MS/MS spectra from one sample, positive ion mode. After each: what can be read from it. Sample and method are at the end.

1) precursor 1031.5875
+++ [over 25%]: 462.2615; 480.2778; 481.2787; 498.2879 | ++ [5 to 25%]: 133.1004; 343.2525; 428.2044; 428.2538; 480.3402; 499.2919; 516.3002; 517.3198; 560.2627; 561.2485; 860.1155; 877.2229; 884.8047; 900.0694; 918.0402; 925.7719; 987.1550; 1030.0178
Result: The ion is C52H91N2O14S2+. Estimated probability 0.99. Elutes at 4.1 min.
Assigned peaks: 133.1004 = C10H13+

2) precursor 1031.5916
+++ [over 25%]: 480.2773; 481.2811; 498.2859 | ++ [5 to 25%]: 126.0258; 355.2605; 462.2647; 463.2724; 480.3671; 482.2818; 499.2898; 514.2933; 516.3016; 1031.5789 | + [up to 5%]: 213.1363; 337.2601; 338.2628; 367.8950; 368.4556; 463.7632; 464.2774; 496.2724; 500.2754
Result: The ion is C52H91N2O14S2+. Class: Steroids and steroid derivatives. Estimated probability 1.00. Elutes at 4.3 min.
Assigned peaks: 355.2605 = C19H35N2O4+; 1031.5789 = precursor

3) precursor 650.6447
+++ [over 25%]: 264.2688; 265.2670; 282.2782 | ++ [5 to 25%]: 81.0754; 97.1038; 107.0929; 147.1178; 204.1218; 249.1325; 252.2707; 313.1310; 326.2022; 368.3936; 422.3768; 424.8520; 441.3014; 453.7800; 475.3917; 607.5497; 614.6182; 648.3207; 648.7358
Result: Fragments are those of a ceramide. Mass fits Cer 18:1;O2/24:0, C42H83NO3, as [M+H]+. Elutes at 10.4 min.
Assigned peaks: 147.1178 = C11H15+; 264.2688 = C18H34N+; 282.2782 = C18H36NO+

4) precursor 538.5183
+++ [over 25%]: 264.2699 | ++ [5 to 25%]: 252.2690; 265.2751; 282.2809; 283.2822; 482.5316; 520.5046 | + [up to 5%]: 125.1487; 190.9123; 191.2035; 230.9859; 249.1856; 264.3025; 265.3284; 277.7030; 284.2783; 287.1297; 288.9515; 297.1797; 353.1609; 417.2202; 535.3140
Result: [M+H]+ of Cer 18:1;O2/16:0, C34H67NO3 (rule-based lipid annotation). Elutes at 12.9 min.
Assigned peaks: 252.2690 = C17H34N+; 264.2699 = C18H34N+; 482.5316 = C32H68NO+ (C2O2 lost)

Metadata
Organism or sample type: Mus musculus
MS platform: maXis
Run details: health: healthy; extract: ethanol-water (9:1); sex: female; method: extraction ethanol-water (9:1); C18 positive ESI; genotype: germ free
Title: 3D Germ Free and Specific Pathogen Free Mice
Tags: mouse
Accession: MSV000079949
